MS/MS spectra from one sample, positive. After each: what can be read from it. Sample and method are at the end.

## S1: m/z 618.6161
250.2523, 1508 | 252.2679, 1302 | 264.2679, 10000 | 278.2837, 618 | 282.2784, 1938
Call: Composition C41H80NO2+; not identified further. Likely class: Sphingolipids. RT = 3863 s.
Fragment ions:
- 282.2784 = C18H36NO+
- 278.2837 = C19H36N+
- 264.2679 = C18H34N+
- 252.2679 = C17H34N+
- 250.2523 = C17H32N+

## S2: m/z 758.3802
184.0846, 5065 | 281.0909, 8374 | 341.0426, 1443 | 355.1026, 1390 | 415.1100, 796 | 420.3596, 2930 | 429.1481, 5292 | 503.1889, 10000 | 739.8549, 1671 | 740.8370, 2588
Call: Ion C41H50F2N7O5+; neutral C41H49F2N7O5, RDBE 20; structure open. RT = 3827 s.
Fragment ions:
- 281.0909 = C16H13N2O3+

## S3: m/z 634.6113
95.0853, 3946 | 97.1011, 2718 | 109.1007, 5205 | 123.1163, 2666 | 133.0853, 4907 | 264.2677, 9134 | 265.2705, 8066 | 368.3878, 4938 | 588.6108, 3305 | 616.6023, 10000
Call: Lipid: Cer 18:1;O2/23:1 (C41H79NO3, [M+H]+). Double-bond positions are not determined. RT = 3749 s.
Fragment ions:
- 616.6023 = C41H78NO2+ loss of H2O
- 368.3878 = C24H50NO+
- 264.2677 = C18H34N+
- 123.1163 = C9H15+
- 109.1007 = C8H13+
- 97.1011 = C7H13+
- 95.0853 = C7H11+

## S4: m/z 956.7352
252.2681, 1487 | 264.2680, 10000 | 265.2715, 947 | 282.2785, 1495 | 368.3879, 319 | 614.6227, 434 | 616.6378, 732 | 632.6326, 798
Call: Ion C54H102NO12+, likely [M+H-H2O]+ of C54H103NO13; structure open. RT = 3730 s.
Fragment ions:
- 632.6326 = C42H82NO2+
- 616.6378 = C42H82NO+
- 614.6227 = C42H80NO+
- 282.2785 = C18H36NO+
- 264.2680 = C18H34N+
- 252.2681 = C17H34N+

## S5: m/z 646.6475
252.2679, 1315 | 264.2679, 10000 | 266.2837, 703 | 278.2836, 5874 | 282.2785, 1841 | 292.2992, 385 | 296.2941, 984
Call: Fragments are those of a ceramide. Mass fits Cer 43:1;O2, C43H85NO3, as [M+H-H2O]+. Only the total of carbons and double bonds is known. RT = 3962 s.
Fragment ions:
- 296.2941 = C19H38NO+
- 282.2785 = C18H36NO+
- 278.2836 = C19H36N+
- 266.2837 = C18H36N+
- 264.2679 = C18H34N+
- 252.2679 = C17H34N+

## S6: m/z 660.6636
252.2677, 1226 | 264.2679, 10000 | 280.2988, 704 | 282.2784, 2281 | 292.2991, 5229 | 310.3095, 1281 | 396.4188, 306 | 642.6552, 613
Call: Level 3: Cer 44:1;O2 | C44H87NO3 | [M+H-H2O]+. RT = 3999 s.
Fragment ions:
- 642.6552 = C44H84NO+ loss of H2O
- 310.3095 = C20H40NO+
- 292.2991 = C20H38N+
- 282.2784 = C18H36NO+
- 280.2988 = C19H38N+
- 264.2679 = C18H34N+
- 252.2677 = C17H34N+

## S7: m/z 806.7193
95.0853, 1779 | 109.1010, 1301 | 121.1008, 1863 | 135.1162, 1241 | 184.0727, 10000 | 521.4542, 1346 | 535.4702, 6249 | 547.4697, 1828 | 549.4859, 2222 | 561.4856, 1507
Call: [M+NH4]+ of TG 47:2, C50H92O6 (rule-based lipid annotation). Only the total of carbons and double bonds is known. RT = 4137 s.
Fragment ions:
- 561.4856 = C36H65O4+
- 549.4859 = C35H65O4+
- 547.4697 = C35H63O4+
- 535.4702 = C34H63O4+
- 521.4542 = C33H61O4+
- 135.1162 = C10H15+
- 121.1008 = C9H13+
- 109.1010 = C8H13+
- 95.0853 = C7H11+

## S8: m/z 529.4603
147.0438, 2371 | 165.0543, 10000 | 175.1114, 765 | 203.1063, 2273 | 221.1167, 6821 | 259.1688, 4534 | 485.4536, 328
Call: Ion C35H61O3+, likely [M+H]+ of C35H60O3; structure open. Likely class: Fatty Acyls. RT = 3762 s.
Possible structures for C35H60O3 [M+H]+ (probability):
- CCCCCCCCCCCCCCCCCCOC(=O)C=Cc1cc(C(C)(C)C)c(O)c(C(C)(C)C)c1: 0.53
- not listed: 0.47
Fragment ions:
- 259.1688 = C17H23O2+
- 221.1167 = C13H17O3+
- 203.1063 = C13H15O2+
- 175.1114 = C12H15O+
- 165.0543 = C9H9O3+
- 147.0438 = C9H7O2+

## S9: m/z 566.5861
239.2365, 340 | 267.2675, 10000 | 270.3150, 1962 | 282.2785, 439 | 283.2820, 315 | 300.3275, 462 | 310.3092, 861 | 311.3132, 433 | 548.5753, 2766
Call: Ion C37H76NO2+, likely [M+H]+ of C37H75NO2; structure open. RT = 3825 s.
Fragment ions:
- 548.5753 = C37H74NO+ loss of H2O
- 310.3092 = C20H40NO+
- 282.2785 = C18H36NO+
- 270.3150 = C18H40N+
- 267.2675 = C18H35O+

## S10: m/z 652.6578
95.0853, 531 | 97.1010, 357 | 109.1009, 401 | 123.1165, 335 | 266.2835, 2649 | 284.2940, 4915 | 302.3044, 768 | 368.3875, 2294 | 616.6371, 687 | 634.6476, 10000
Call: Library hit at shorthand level: Cer 42:0;O2 | C42H85NO3 | [M+H]+. Only the total of carbons and double bonds is known. RT = 3835 s.
Fragment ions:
- 634.6476 = C42H84NO2+ loss of H2O
- 616.6371 = C42H82NO+ loss of 2 H2O
- 368.3875 = C24H50NO+
- 302.3044 = C18H40NO2+
- 284.2940 = C18H38NO+
- 266.2835 = C18H36N+
- 123.1165 = C9H15+
- 109.1009 = C8H13+
- 97.1010 = C7H13+
- 95.0853 = C7H11+

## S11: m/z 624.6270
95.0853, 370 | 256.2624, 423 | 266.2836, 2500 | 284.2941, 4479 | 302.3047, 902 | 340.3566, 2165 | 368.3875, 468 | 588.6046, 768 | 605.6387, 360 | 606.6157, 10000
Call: Lipid Cer 40:0;O2 (C40H81NO3, [M+H]+), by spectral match. Only the total of carbons and double bonds is known. RT = 3857 s.
Fragment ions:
- 606.6157 = C40H80NO2+ loss of H2O
- 588.6046 = C40H78NO+ loss of 2 H2O
- 368.3875 = C24H50NO+
- 340.3566 = C22H46NO+
- 302.3047 = C18H40NO2+
- 284.2941 = C18H38NO+
- 266.2836 = C18H36N+
- 256.2624 = C16H34NO+
- 95.0853 = C7H11+

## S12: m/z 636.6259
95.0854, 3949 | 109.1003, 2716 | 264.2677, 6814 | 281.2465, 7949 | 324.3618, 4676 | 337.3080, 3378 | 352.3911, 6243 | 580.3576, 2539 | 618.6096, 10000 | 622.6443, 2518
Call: Lipid: Cer 41:1;O2 (C41H81NO3, [M+H]+). Only the total of carbons and double bonds is known. RT = 3866 s.
Fragment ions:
- 337.3080 = C22H41O2+
- 324.3618 = C22H46N+
- 281.2465 = C18H33O2+
- 264.2677 = C18H34N+
- 109.1003 = C8H13+
- 95.0854 = C7H11+

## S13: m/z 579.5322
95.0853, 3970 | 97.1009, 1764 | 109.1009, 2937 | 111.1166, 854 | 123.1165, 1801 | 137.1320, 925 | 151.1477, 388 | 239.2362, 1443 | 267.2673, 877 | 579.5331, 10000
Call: Composition C37H71O4+; not identified further. RT = 3774 s.
Fragment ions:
- 579.5331 = precursor
- 267.2673 = C18H35O+
- 239.2362 = C16H31O+
- 151.1477 = C11H19+
- 137.1320 = C10H17+
- 123.1165 = C9H15+
- 111.1166 = C8H15+
- 109.1009 = C8H13+
- 97.1009 = C7H13+
- 95.0853 = C7H11+

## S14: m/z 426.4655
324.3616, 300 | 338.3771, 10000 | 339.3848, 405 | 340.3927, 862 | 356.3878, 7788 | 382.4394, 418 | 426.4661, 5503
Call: Composition C28H60NO+; not identified further. RT = 4051 s.
Fragment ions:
- 426.4661 = precursor
- 382.4394 = C26H56N+ loss of C2H4O
- 356.3878 = C23H50NO+ loss of C5H10
- 340.3927 = C23H50N+ loss of C5H10O
- 338.3771 = C23H48N+ loss of C5H12O

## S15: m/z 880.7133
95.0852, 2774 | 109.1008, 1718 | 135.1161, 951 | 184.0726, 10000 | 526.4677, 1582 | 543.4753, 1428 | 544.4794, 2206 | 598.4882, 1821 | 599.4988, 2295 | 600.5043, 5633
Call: Level 3: PC O-44:4 | C52H98NO7P | [M+H]+. Sum composition; the individual chains are not resolved. RT = 4133 s.
Fragment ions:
- 543.4753 = C36H63O3+
- 184.0726 = C5H15NO4P+
- 135.1161 = C10H15+
- 109.1008 = C8H13+
- 95.0852 = C7H11+

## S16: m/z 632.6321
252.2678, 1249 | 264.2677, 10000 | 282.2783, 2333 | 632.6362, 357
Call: Head-group and chain ions give ceramide: Cer 18:1;O2/24:0, C42H83NO3, [M+H-H2O]+. Double-bond positions are not determined. RT = 3784 s.
Fragment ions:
- 632.6362 = precursor
- 282.2783 = C18H36NO+
- 264.2677 = C18H34N+
- 252.2678 = C17H34N+

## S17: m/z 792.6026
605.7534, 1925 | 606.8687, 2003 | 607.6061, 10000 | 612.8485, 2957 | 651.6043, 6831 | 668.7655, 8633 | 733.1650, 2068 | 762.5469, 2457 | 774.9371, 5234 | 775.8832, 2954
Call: No confident match or formula. RT = 3879 s

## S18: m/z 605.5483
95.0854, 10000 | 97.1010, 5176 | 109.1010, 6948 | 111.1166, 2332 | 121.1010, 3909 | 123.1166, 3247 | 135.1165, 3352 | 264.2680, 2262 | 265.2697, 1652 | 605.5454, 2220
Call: Ion C39H73O4+, likely [M+H-H2O]+ of C39H74O5; structure open. Likely class: Glycerolipids. RT = 3790 s.
Fragment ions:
- 605.5454 = precursor
- 135.1165 = C10H15+
- 123.1166 = C9H15+
- 121.1010 = C9H13+
- 111.1166 = C8H15+
- 109.1010 = C8H13+
- 97.1010 = C7H13+
- 95.0854 = C7H11+

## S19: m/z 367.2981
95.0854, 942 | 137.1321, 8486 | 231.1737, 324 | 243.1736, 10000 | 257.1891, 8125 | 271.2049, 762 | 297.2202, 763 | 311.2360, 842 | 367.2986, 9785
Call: Best ion formula, uncertain: C26H39O+. RT = 3852 s.
Fragment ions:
- 367.2986 = precursor
- 311.2360 = C22H31O+ loss of C4H8
- 297.2202 = C21H29O+ loss of C5H10
- 271.2049 = C19H27O+ loss of C7H12
- 257.1891 = C18H25O+
- 243.1736 = C17H23O+
- 137.1321 = C10H17+
- 95.0854 = C7H11+

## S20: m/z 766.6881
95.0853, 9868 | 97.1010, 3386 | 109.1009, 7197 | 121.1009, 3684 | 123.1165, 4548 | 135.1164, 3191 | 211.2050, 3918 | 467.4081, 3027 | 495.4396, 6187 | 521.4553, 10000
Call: Lipid: TG 44:1 (C47H88O6, [M+NH4]+). Only the total of carbons and double bonds is known. RT = 4089 s.
Fragment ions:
- 521.4553 = C33H61O4+
- 495.4396 = C31H59O4+
- 467.4081 = C29H55O4+
- 211.2050 = C14H27O+
- 135.1164 = C10H15+
- 123.1165 = C9H15+
- 121.1009 = C9H13+
- 109.1009 = C8H13+
- 97.1010 = C7H13+
- 95.0853 = C7H11+

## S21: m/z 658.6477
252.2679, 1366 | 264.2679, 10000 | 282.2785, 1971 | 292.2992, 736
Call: [M+H-H2O]+ of Cer 18:1;O2/26:1, C44H85NO3 (rule-based lipid annotation). RT = 3919 s.
Fragment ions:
- 292.2992 = C20H38N+
- 282.2785 = C18H36NO+
- 264.2679 = C18H34N+
- 252.2679 = C17H34N+

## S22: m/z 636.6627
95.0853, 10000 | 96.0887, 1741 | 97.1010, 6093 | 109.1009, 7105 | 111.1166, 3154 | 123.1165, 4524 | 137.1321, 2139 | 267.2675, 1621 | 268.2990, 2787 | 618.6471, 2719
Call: Composition C42H86NO2+; not identified further. RT = 3987 s.
Fragment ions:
- 268.2990 = C18H38N+
- 267.2675 = C18H35O+
- 137.1321 = C10H17+
- 123.1165 = C9H15+
- 111.1166 = C8H15+
- 109.1009 = C8H13+
- 97.1010 = C7H13+
- 95.0853 = C7H11+

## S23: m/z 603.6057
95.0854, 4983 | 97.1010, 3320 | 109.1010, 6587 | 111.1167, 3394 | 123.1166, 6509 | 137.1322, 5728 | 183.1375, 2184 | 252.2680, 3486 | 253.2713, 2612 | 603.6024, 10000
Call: Formula only (level 4): ion C41H79O2+; adduct uncertain. RT = 3907 s.
Fragment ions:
- 603.6024 = precursor
- 183.1375 = C11H19O2+
- 137.1322 = C10H17+
- 123.1166 = C9H15+
- 111.1167 = C8H15+
- 109.1010 = C8H13+
- 97.1010 = C7H13+
- 95.0854 = C7H11+

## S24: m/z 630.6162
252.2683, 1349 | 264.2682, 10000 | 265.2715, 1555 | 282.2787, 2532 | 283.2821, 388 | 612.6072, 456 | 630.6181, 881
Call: Head-group and chain ions give ceramide: Cer 18:1;O2/24:1, C42H81NO3, [M+H-H2O]+. Double-bond positions are not determined. RT = 3800 s.
Fragment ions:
- 630.6181 = precursor
- 612.6072 = C42H78NO+ loss of H2O
- 282.2787 = C18H36NO+
- 264.2682 = C18H34N+
- 252.2683 = C17H34N+

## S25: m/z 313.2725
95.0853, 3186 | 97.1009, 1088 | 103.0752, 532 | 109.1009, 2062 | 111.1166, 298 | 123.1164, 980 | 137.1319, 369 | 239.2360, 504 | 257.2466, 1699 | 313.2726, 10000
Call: Composition C19H37O3+; not identified further. RT = 3786 s.
Fragment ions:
- 313.2726 = precursor
- 257.2466 = C16H33O2+ loss of C3H4O
- 239.2360 = C16H31O+ loss of C3H6O2
- 137.1319 = C10H17+
- 123.1164 = C9H15+
- 111.1166 = C8H15+
- 109.1009 = C8H13+
- 103.0752 = C5H11O2+
- 97.1009 = C7H13+
- 95.0853 = C7H11+

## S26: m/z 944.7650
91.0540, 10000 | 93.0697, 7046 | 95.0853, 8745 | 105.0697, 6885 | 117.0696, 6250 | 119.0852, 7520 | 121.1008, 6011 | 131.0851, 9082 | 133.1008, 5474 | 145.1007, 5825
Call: Ion C61H102NO6+, likely [M+NH4]+ of C61H98O6; structure open. RT = 4118 s.
Fragment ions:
- 145.1007 = C11H13+
- 133.1008 = C10H13+
- 131.0851 = C10H11+
- 121.1008 = C9H13+
- 119.0852 = C9H11+
- 117.0696 = C9H9+
- 105.0697 = C8H9+
- 95.0853 = C7H11+
- 93.0697 = C7H9+
- 91.0540 = C7H7+

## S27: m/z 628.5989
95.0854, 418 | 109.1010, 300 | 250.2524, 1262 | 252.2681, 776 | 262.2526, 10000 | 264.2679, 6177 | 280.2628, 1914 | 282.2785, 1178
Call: ceramide; Cer 42:3;O2; C42H79NO3; [M+H-H2O]+. RT = 3705 s.
Fragment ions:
- 282.2785 = C18H36NO+
- 280.2628 = C18H34NO+
- 264.2679 = C18H34N+
- 262.2526 = C18H32N+
- 252.2681 = C17H34N+
- 250.2524 = C17H32N+
- 95.0854 = C7H11+

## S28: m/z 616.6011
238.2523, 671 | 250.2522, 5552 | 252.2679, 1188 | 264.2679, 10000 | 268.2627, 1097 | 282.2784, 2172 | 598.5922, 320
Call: Composition C41H78NO2+; not identified further. RT = 3746 s.
Fragment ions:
- 282.2784 = C18H36NO+
- 268.2627 = C17H34NO+
- 264.2679 = C18H34N+
- 252.2679 = C17H34N+
- 250.2522 = C17H32N+
- 238.2523 = C16H32N+

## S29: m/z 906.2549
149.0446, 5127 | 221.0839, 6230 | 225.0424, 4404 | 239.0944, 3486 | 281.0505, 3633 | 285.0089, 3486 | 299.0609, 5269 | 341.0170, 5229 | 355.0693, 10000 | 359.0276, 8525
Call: Unknown. RT = 3947 s

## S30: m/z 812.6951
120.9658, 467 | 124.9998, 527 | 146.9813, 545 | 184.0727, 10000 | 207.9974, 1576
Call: [M+H]+ of HexCer 42:1;O2, C48H93NO8; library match, given at the level the spectrum supports. Only the total of carbons and double bonds is known. RT = 3781 s.
Fragment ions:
- 184.0727 = C9H12O4+•

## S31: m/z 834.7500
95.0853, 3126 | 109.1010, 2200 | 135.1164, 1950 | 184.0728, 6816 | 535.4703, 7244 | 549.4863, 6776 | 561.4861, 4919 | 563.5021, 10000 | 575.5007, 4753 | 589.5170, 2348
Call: Level 3: TG 49:2 | C52H96O6 | [M+NH4]+. Sum composition; the individual chains are not resolved. RT = 4180 s.
Fragment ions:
- 589.5170 = C38H69O4+
- 575.5007 = C37H67O4+
- 563.5021 = C36H67O4+
- 561.4861 = C36H65O4+
- 549.4863 = C35H65O4+
- 535.4703 = C34H63O4+
- 135.1164 = C10H15+
- 109.1010 = C8H13+
- 95.0853 = C7H11+

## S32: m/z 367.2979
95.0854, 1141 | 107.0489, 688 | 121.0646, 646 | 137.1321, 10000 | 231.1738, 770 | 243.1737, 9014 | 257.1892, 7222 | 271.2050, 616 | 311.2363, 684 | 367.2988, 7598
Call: Best ion formula, uncertain: C26H39O+. RT = 3924 s.
Fragment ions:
- 367.2988 = precursor
- 311.2363 = C22H31O+ loss of C4H8
- 271.2050 = C19H27O+ loss of C7H12
- 257.1892 = C18H25O+
- 243.1737 = C17H23O+
- 231.1738 = C16H23O+
- 137.1321 = C10H17+
- 121.0646 = C8H9O+
- 107.0489 = C7H7O+
- 95.0854 = C7H11+

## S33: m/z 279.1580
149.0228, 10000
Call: Neutral formula C16H22O4 ([M+H]+); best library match Dibutyl phthalate, SMILES CCCCOC(=O)c1ccccc1C(=O)OCCCC. A positional isomer or stereoisomer could give the same spectrum. RT = 3948 s.
Fragment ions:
- 149.0228 = C8H5O3+

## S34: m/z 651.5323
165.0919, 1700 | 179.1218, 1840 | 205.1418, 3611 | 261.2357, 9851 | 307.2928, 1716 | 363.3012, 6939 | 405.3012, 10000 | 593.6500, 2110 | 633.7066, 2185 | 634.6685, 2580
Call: No confident match or formula. RT = 3756 s

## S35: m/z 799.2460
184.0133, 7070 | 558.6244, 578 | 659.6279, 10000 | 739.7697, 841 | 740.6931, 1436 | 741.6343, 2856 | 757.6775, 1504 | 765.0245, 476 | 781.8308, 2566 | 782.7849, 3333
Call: Unknown. RT = 3768 s

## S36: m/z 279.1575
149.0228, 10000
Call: C16H22O4, seen as [M+H]+. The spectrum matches Dibutyl phthalate, CCCCOC(=O)c1ccccc1C(=O)OCCCC (MSI level 2). Isomers are not excluded. RT = 4078 s.
Fragment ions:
- 149.0228 = C8H5O3+

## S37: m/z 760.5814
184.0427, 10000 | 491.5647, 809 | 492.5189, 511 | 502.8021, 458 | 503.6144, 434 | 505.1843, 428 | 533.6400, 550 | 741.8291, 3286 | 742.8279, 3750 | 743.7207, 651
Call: Composition C42H83NO8P+; not identified further. Likely class: Glycerophospholipids. RT = 4038 s

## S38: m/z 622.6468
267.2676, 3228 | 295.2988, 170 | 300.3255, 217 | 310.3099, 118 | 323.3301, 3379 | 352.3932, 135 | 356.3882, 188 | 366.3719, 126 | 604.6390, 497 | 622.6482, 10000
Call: Best ion formula, uncertain: C41H84NO2+. RT = 3941 s.
Fragment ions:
- 622.6482 = precursor
- 604.6390 = C41H82NO+ loss of H2O
- 356.3882 = C23H50NO+
- 352.3932 = C24H50N+
- 323.3301 = C22H43O+
- 300.3255 = C19H42NO+
- 295.2988 = C20H39O+
- 267.2676 = C18H35O+

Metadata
Species: Homo sapiens
Acquired on: LTQ Orbitrap Velos
Sample: method: lipidomics LC-MS/MS, HSST3 column, positive mode; time: 0 h; material: primary lung fibroblasts; treatment: icMERS-CoV infection
Study: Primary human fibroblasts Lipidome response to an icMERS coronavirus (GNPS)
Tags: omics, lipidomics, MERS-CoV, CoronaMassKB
